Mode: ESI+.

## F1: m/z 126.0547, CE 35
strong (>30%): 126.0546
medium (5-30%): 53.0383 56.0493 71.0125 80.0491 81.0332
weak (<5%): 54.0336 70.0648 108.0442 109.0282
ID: The ion is C6H8NO2+. Estimated probability 1.00. Retention 2.3 min.
Annotated peaks: 126.0546 = precursor | 109.0282 = C6H5O2+ (NH3 lost) | 108.0442 = C6H6NO+ (H2O lost) | 81.0332 = C5H5O+ (CH3NO lost) | 80.0491 = C5H6N+ (CH2O2 lost) | 71.0125 = C3H3O2+ (C3H5N lost) | 70.0648 = C4H8N+ (C2O2 lost) | 56.0493 = C3H6N+ (C3H2O2 lost) | 54.0336 = C3H4N+ (C3H4O2 lost) | 53.0383 = C4H5+ (C2H3NO2 lost)

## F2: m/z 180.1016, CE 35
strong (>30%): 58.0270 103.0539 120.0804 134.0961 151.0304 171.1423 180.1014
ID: Ion C10H14NO2+, likely [M+H]+ of C10H13NO2; structure open. Estimated probability 0.93. Retention 2.3 min.
Annotated peaks: 180.1014 = precursor | 134.0961 = C9H12N+ (CH2O2 lost) | 120.0804 = C8H10N+ (C2H4O2 lost) | 103.0539 = C8H7+ (C2H7NO2 lost)

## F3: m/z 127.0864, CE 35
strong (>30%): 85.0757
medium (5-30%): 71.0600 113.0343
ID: Ion C6H11N2O+, likely [M+H]+ of C6H10N2O; structure open. Estimated probability 0.91. Retention 2.4 min.
Annotated peaks: 85.0757 = C4H9N2+ (C2H2O lost) | 71.0600 = C3H7N2+ (C3H4O lost)

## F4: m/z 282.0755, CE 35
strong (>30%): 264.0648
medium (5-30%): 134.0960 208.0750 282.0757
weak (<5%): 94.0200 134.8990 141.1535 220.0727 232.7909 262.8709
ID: Ion C16H12NO4+, likely [M+H]+ of C16H11NO4; structure open. Estimated probability 0.93. Retention 2.4 min.
Annotated peaks: 282.0757 = precursor | 264.0648 = C16H10NO3+ (H2O lost) | 208.0750 = C14H10NO+ (C2H2O3 lost)

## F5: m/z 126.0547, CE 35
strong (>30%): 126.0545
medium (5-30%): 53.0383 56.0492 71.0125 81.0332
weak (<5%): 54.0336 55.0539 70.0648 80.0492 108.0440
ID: The ion is C6H8NO2+. Estimated probability 1.00. Retention 2.4 min.
Annotated peaks: 126.0545 = precursor | 108.0440 = C6H6NO+ (H2O lost) | 81.0332 = C5H5O+ (CH3NO lost) | 80.0492 = C5H6N+ (CH2O2 lost) | 71.0125 = C3H3O2+ (C3H5N lost) | 70.0648 = C4H8N+ (C2O2 lost) | 56.0492 = C3H6N+ (C3H2O2 lost) | 55.0539 = C4H7+ (C2HNO2 lost) | 54.0336 = C3H4N+ (C3H4O2 lost) | 53.0383 = C4H5+ (C2H3NO2 lost)

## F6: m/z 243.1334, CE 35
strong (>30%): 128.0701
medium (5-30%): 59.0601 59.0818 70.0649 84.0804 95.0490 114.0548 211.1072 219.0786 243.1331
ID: Ion C11H19N2O4+, likely [M+H]+ of C11H18N2O4; structure open. Estimated probability 0.95. Retention 2.4 min.
Candidates for C11H18N2O4 [M+H]+, with the chance of each: COC(=O)N1CCCC1C(=O)N1CCOCC1 (0.43) | none of these (0.57)
Annotated peaks: 243.1331 = precursor | 211.1072 = C10H15N2O3+ (CH4O lost) | 128.0701 = C6H10NO2+ (C5H9NO2 lost) | 114.0548 = C5H8NO2+ (C6H11NO2 lost) | 95.0490 = C6H7O+ (C5H12N2O3 lost) | 84.0804 = C5H10N+ (C6H9NO4 lost) | 70.0649 = C4H8N+ (C7H11NO4 lost) | 59.0601 = C2H7N2+ (C9H12O4 lost)

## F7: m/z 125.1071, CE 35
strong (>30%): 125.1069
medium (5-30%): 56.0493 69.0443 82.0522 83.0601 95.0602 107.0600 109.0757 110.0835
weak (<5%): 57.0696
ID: The ion is C7H13N2+. Estimated probability 1.00. Retention 2.4 min.
Annotated peaks: 125.1069 = precursor | 109.0757 = C6H9N2+ (CH4 lost) | 95.0602 = C5H7N2+ (C2H6 lost) | 83.0601 = C4H7N2+ (C3H6 lost) | 69.0443 = C3H5N2+ (C4H8 lost) | 57.0696 = C4H9+ (C3H4N2 lost) | 56.0493 = C3H6N+ (C4H7N lost)

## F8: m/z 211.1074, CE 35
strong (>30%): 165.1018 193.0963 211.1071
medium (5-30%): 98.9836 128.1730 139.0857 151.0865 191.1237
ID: The ion is C10H15N2O3+. Estimated probability 0.99. Retention 2.4 min.
Annotated peaks: 211.1071 = precursor | 193.0963 = C10H13N2O2+ (H2O lost) | 165.1018 = C9H13N2O+ (CH2O2 lost) | 151.0865 = C8H11N2O+ (C2H4O2 lost) | 139.0857 = C7H11N2O+ (C3H4O2 lost)

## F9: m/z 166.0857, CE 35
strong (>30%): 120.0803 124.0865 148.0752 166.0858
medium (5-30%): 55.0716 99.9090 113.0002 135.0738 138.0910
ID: Ion C9H12NO2+, likely [M+H]+ of C9H11NO2; structure open. Estimated probability 0.95. Retention 2.4 min.
Candidates for C9H11NO2 [M+H]+, with the chance of each: Atrolactamide, CC(O)(C(N)=O)c1ccccc1 (0.18) | none of these (0.82)
Annotated peaks: 166.0858 = precursor | 148.0752 = C9H10NO+ (H2O lost) | 138.0910 = C8H12NO+ (CO lost) | 120.0803 = C8H10N+ (CH2O2 lost)

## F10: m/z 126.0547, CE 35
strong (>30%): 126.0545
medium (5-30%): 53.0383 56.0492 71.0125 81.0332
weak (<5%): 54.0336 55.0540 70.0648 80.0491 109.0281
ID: The ion is C6H8NO2+. Estimated probability 1.00. Retention 2.4 min.
Annotated peaks: 126.0545 = precursor | 109.0281 = C6H5O2+ (NH3 lost) | 81.0332 = C5H5O+ (CH3NO lost) | 80.0491 = C5H6N+ (CH2O2 lost) | 71.0125 = C3H3O2+ (C3H5N lost) | 70.0648 = C4H8N+ (C2O2 lost) | 56.0492 = C3H6N+ (C3H2O2 lost) | 55.0540 = C4H7+ (C2HNO2 lost) | 54.0336 = C3H4N+ (C3H4O2 lost) | 53.0383 = C4H5+ (C2H3NO2 lost)

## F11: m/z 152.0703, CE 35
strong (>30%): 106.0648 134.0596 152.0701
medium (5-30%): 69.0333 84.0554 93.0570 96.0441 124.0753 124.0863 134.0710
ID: Ion C8H10NO2+, likely [M+H]+ of C8H9NO2; structure open. Estimated probability 0.76. Retention 2.4 min.
Candidates for C8H9NO2 [M+H]+, with the chance of each: 3-pyridin-2-ylpropanoic acid, O=C(O)CCc1ccccn1 (0.12) | 2-Amino-3-methylbenzoic acid, Cc1cccc(C(=O)O)c1N (0.04) | none of these (0.84)
Annotated peaks: 152.0701 = precursor | 134.0596 = C8H8NO+ (H2O lost) | 124.0753 = C7H10NO+ (CO lost) | 106.0648 = C7H8N+ (CH2O2 lost) | 96.0441 = C5H6NO+ (C3H4O lost) | 93.0570 = C6H7N+• | 69.0333 = C4H5O+ (C4H5NO lost)

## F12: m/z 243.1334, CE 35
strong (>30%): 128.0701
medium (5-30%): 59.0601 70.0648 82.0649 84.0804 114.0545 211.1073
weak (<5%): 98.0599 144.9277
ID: Ion C11H19N2O4+, likely [M+H]+ of C11H18N2O4; structure open. Estimated probability 0.98. Retention 2.4 min.
Candidates for C11H18N2O4 [M+H]+, with the chance of each: COC(=O)N1CCCC1C(=O)N1CCOCC1 (0.43) | none of these (0.57)
Annotated peaks: 211.1073 = C10H15N2O3+ (CH4O lost) | 128.0701 = C6H10NO2+ (C5H9NO2 lost) | 114.0545 = C5H8NO2+ (C6H11NO2 lost) | 84.0804 = C5H10N+ (C6H9NO4 lost) | 82.0649 = C5H8N+ (C6H11NO4 lost) | 70.0648 = C4H8N+ (C7H11NO4 lost) | 59.0601 = C2H7N2+ (C9H12O4 lost)

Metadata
Sample origin: Homo sapiens
Instrument: Obitrap ID-X Tribrid
Sample metadata: time: 219 days post-mortem; material: tibial bone; method: HILIC, positive ESI, metabolomics; clinical group: deceased body donor; decomposition stage: Skeletonised
Title: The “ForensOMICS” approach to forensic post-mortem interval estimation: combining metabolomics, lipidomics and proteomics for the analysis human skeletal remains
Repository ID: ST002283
